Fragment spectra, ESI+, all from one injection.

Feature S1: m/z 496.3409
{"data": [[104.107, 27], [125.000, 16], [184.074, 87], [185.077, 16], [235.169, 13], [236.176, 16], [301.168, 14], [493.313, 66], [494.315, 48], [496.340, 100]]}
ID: Level 3: LPC 16:0 | C24H50NO7P | [M+H]+. Branching and the place of the chain on the backbone are not determined. Eluted at 7.5 min.
Peaks: m/z 496.340 C24H51NO7P+ precursor; m/z 235.169 C15H23O2+; m/z 184.074 C5H15NO4P+; m/z 125.000 C2H6O4P+; m/z 104.107 C5H14NO+

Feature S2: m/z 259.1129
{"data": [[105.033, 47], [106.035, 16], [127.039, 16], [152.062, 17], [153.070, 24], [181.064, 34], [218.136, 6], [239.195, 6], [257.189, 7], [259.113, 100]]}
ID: Ion C19H15O+, likely [M+H]+ of C19H14O; structure open. Class: Benzene and substituted derivatives. Confidence 0.91. Eluted at 7.9 min.
Candidates for C19H14O [M+H]+, with the chance of each: O=C(c1ccccc1)c1ccc(-c2ccccc2)cc1: 0.42; O=C(c1ccccc1)c1ccc2c3c(cccc13)CC2: 0.03; none of these: 0.55
Peaks: m/z 259.113 C19H15O+ precursor; m/z 181.064 C13H9O+ (loss of C6H6); m/z 153.070 C12H9+; m/z 105.033 C7H5O+

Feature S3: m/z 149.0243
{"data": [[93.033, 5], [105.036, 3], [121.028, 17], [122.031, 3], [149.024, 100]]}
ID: Ion formula C8H5O3+; adduct and structure open. Confidence 1.00. Eluted at 8.0 min.
Peaks: m/z 149.024 C8H5O3+ precursor; m/z 121.028 C7H5O2+ (loss of CO); m/z 93.033 C6H5O+ (loss of C2O2)

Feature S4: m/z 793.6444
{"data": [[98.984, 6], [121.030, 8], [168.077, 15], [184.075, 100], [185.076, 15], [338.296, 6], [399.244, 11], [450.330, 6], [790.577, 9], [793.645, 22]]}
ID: Ion formula C43H90N2O8P+; adduct and structure open. Class: Glycerophospholipids. Confidence 0.98. Eluted at 8.7 min.
Peaks: m/z 793.645 C43H90N2O8P+ precursor; m/z 98.984 H4O4P+

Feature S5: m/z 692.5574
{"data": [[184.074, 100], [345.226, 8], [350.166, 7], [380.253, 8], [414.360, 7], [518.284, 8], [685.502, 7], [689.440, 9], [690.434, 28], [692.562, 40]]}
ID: [M+H]+ of PC O-30:0, C38H78NO7P (rule-based lipid annotation). Sum composition; the individual chains are not resolved. Eluted at 9.5 min.
Peaks: m/z 692.562 C38H79NO7P+ precursor; m/z 414.360 C24H48NO4+; m/z 184.074 C5H15NO4P+

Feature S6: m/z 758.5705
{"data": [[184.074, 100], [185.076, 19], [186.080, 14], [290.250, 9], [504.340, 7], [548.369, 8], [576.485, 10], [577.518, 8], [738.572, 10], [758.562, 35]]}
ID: [M+H]+ of PC 34:2, C42H80NO8P (rule-based lipid annotation). Only the total of carbons and double bonds is known. Eluted at 9.5 min.
Peaks: m/z 758.562 C42H81NO8P+ precursor; m/z 577.518 C37H69O4+; m/z 548.369 C28H55NO7P+; m/z 290.250 C19H32NO+; m/z 184.074 C5H15NO4P+

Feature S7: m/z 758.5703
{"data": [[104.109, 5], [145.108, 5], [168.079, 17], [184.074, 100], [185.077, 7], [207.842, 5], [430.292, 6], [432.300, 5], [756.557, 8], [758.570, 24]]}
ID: [M+H]+ of PC 34:2, C42H80NO8P (rule-based lipid annotation). Sum composition; the individual chains are not resolved. Eluted at 9.6 min.
Peaks: m/z 758.570 C42H81NO8P+ precursor; m/z 430.292 C19H45NO7P+; m/z 184.074 C5H15NO4P+; m/z 168.079 C5H15NO3P+

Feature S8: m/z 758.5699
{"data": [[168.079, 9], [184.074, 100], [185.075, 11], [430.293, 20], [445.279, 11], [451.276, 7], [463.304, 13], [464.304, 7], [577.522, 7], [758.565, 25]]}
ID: Lipid: PC 34:2 (C42H80NO8P, [M+H]+). Sum composition; the individual chains are not resolved. Eluted at 9.6 min.
Peaks: m/z 577.522 C37H69O4+; m/z 430.293 C19H45NO7P+; m/z 184.074 C5H15NO4P+; m/z 168.079 C5H15NO3P+

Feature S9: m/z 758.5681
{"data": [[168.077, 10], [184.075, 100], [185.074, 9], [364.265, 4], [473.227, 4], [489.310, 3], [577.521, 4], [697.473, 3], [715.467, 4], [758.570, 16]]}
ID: Level 3: PC 34:2 | C42H80NO8P | [M+H]+. Only the total of carbons and double bonds is known. Eluted at 10.0 min.
Peaks: m/z 758.570 C42H81NO8P+ precursor; m/z 577.521 C37H69O4+

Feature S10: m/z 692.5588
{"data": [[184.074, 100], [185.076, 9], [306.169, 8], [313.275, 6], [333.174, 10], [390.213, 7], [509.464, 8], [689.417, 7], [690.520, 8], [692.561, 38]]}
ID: Level 3: PC O-30:0 | C38H78NO7P | [M+H]+. Only the total of carbons and double bonds is known. Eluted at 10.0 min.
Peaks: m/z 692.561 C38H79NO7P+ precursor; m/z 313.275 C19H37O3+; m/z 184.074 C5H15NO4P+

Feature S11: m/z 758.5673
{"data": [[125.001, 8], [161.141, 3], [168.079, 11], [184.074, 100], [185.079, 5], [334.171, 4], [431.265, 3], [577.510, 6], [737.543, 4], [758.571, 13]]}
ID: phosphatidylcholine; PC 34:2; C42H80NO8P; [M+H]+. Eluted at 10.0 min.
Peaks: m/z 758.571 C42H81NO8P+ precursor; m/z 184.074 C5H15NO4P+; m/z 168.079 C5H15NO3P+; m/z 125.001 C2H6O4P+

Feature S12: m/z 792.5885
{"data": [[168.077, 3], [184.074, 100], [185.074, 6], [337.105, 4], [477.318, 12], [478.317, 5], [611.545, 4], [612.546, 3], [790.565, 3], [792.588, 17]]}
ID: [M+H]+ of PC O-38:6, C46H82NO7P (rule-based lipid annotation). Eluted at 10.3 min.
Peaks: m/z 792.588 C46H83NO7P+ precursor; m/z 184.074 C5H15NO4P+

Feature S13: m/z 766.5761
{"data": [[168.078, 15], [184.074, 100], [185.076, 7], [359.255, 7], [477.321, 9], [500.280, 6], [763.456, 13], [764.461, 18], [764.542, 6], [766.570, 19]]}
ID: Lipid: PC O-36:5 (C44H80NO7P, [M+H]+). Eluted at 10.3 min.
Peaks: m/z 766.570 C44H81NO7P+ precursor; m/z 500.280 C25H43NO7P+; m/z 184.074 C5H15NO4P+; m/z 168.078 C5H15NO3P+

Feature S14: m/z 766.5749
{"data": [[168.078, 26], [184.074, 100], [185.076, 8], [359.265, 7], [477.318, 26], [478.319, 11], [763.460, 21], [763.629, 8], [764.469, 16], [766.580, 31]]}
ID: Lipid: PC O-36:5 (C44H80NO7P, [M+H]+). Only the total of carbons and double bonds is known. Eluted at 10.3 min.
Peaks: m/z 766.580 C44H81NO7P+ precursor; m/z 184.074 C5H15NO4P+; m/z 168.078 C5H15NO3P+

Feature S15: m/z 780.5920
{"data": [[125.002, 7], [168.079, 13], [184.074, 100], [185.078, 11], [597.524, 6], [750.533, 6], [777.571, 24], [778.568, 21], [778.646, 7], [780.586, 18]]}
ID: Tentative composition C45H83NO7P+. Class: Glycerophospholipids. Confidence 0.84. Eluted at 10.6 min.
Peaks: m/z 780.586 C45H83NO7P+ precursor; m/z 597.524 C40H69O3+; m/z 184.074 C5H15NO4P+; m/z 168.079 C5H15NO3P+

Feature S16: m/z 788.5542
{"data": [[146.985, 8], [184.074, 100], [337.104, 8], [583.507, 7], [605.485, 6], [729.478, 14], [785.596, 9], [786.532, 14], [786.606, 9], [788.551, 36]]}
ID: Ion formula C44H80NNaO7P+; adduct and structure open. Class: Glycerophospholipids. Another ion of the same compound would help confirm this. Confidence 0.95. Eluted at 10.6 min.
Peaks: m/z 788.551 C44H80NNaO7P+ precursor; m/z 146.985 C4H4O4P+

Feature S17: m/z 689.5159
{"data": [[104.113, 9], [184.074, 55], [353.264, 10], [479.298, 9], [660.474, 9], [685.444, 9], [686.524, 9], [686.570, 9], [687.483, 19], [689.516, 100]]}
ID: No confident match or formula. Eluted at 10.7 min.

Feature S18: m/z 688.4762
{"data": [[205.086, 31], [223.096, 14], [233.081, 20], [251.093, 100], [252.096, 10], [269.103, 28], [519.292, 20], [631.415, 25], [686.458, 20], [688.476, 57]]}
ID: No confident match or formula. Eluted at 10.8 min.

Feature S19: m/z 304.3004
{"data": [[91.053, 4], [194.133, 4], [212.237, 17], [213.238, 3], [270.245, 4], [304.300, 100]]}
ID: Ion formula C21H38N+; adduct and structure open. Class: Benzene and substituted derivatives. Confidence 1.00. Eluted at 11.6 min.
Peaks: m/z 304.300 C21H38N+ precursor; m/z 212.237 C14H30N+ (loss of C7H8); m/z 91.053 C7H7+

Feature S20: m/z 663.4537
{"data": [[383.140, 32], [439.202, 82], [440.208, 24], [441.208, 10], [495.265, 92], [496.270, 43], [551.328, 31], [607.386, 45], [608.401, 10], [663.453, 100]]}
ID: [M+H]+ of Tris(2,4-di-tert-butylphenyl)phosphate (C42H63O4P); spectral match. c1c(C(C)(C)C)ccc(OP(=O)(Oc2ccc(C(C)(C)C)cc2C(C)(C)C)Oc2ccc(C(C)(C)C)cc2C(C)(C)C)c1C(C)(C)C No standard was run, so an isomer is possible. Compound class: Organic acids and derivatives > Organic phosphoric acids and derivatives. Eluted at 12.7 min.
Peaks: m/z 663.453 C42H64O4P+ precursor; m/z 551.328 C34H48O4P+; m/z 495.265 C30H40O4P+; m/z 439.202 C26H32O4P+; m/z 383.140 C22H24O4P+

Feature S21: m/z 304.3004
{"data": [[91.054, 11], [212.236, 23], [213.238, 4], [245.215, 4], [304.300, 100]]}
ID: Benzododecinium, CCCCCCCCCCCC[N+](C)(C)Cc1ccccc1 or a close isomer (C21H38N, [M]+). Class: Benzene and substituted derivatives. Confidence 0.96. Eluted at 13.3 min.
Candidates for C21H38N [M]+, with the chance of each: Benzododecinium, CCCCCCCCCCCC[N+](C)(C)Cc1ccccc1: 0.96; none of these: 0.04
Peaks: m/z 304.300 C21H38N+ precursor; m/z 212.236 C14H30N+ (loss of C7H8); m/z 91.054 C7H7+

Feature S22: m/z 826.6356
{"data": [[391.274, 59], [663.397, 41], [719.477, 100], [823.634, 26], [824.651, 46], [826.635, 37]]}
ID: No confident match or formula. Eluted at 13.3 min.

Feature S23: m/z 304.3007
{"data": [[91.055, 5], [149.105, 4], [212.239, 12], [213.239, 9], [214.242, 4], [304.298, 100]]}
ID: Ion formula C21H38N+; adduct and structure open. Class: Benzene and substituted derivatives. Confidence 1.00. Eluted at 13.8 min.
Peaks: m/z 304.298 C21H38N+ precursor; m/z 212.239 C14H30N+ (loss of C7H8); m/z 91.055 C7H7+

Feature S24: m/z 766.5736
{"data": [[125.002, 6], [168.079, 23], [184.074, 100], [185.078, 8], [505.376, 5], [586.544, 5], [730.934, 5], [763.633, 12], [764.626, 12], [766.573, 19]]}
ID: ether phosphatidylcholine; PC O-36:5; C44H80NO7P; [M+H]+. Only the total of carbons and double bonds is known. Eluted at 14.2 min.
Peaks: m/z 766.573 C44H81NO7P+ precursor; m/z 184.074 C5H15NO4P+; m/z 168.079 C5H15NO3P+

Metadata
Source: Tunicata
Acquired on: Bruker Maxis qTOF
Preparation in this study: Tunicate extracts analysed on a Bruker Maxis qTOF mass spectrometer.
Method: Bruker Maxis qTOF
Material: tunicate extract
Setting: South Africa marine collection
Title: South African Tunicate Collection
Keywords: Tunicates
